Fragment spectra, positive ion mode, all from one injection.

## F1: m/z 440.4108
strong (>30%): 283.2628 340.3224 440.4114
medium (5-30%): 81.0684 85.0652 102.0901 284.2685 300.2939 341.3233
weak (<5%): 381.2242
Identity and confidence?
C27H54NO3+; most likely C27H53NO3 as [M+H]+. No structure assigned. It comes off at 244 s.
Ranked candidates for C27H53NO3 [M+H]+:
0.20 CCCCCCCCCCCCCCCC(=O)OCCN1C(C)(C)CC(O)CC1(C)C (in silico)
0.80 other

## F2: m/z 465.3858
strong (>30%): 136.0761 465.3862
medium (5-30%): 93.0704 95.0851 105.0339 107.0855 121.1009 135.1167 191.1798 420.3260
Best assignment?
C31H49N2O+; most likely C31H48N2O as [M+H]+. No structure assigned. It comes off at 194 s.
Ranked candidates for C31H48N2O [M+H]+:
0.30 CC(C1CCC2C3CCC4CC(N(C)C(=O)c5ccccc5)CCC4(C)C3CCC21C)N(C)C
0.11 CC(C1CCC2C3CCC4CC(NC(=O)Cc5ccccc5)CCC4(C)C3CCC21C)N(C)C
0.59 other

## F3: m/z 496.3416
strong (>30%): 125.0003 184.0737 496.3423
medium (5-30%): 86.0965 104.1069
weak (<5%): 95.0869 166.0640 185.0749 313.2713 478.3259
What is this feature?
Composition C24H51NO7P+; not identified further. Class: Glycerophospholipids. It comes off at 232 s.

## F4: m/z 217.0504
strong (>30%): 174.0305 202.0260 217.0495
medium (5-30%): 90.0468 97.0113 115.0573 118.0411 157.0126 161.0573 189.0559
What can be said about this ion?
C12H9O4+; most likely C12H8O4 as [M+H]+. No structure assigned. It comes off at 177 s.
Ranked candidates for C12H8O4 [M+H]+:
0.09 methoxsalen, COc1c2occc2cc2ccc(=O)oc12
0.05 sphondin, COc1cc2ccc(=O)oc2c2ccoc12
0.04 Isobergaptene, COc1cc2occc2c2oc(=O)ccc12
0.82 other

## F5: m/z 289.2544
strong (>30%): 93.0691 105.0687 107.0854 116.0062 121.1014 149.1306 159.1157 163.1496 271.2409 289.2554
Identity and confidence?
Composition C20H33O+; not identified further. It comes off at 241 s.

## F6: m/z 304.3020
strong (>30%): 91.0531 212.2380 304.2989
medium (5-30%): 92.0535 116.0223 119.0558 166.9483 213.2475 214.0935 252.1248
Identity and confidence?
Composition C21H38N+; not identified further. Class: Benzene and substituted derivatives. It comes off at 223 s.

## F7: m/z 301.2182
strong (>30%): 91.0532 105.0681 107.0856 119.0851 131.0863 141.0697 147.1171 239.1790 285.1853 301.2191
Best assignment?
Composition C20H29O2+; not identified further. It comes off at 262 s.
Ranked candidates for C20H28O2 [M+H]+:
0.14 Grandiflorenic acid, C=C1CC23CCC4C(C)(C(=O)O)CCCC4(C)C2=CCC1C3
0.86 other

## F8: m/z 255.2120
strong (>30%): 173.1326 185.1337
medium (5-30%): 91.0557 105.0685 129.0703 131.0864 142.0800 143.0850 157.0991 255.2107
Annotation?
Composition C19H27+; not identified further. It comes off at 263 s.
Ranked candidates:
0.30 18-Norabieta-8,11,13-trien-4-ol, CC(C)c1ccc2c(c1)CCC1C(C)(O)CCCC21C as [M+H-H2O]+
0.06 CC1=CCCC2(C)c3ccc(C(C)C)cc3CCC12 as [M+H]+ (in silico)
0.04 CC1=CCC2(C)c3ccc(C(C)C)cc3CCC2C1 as [M+H]+
0.60 other

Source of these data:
MS platform: Maxis II HD Bruker q-TOF
Study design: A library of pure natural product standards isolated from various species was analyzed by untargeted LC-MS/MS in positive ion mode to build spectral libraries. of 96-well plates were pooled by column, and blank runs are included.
Run details: run type: standard
Study: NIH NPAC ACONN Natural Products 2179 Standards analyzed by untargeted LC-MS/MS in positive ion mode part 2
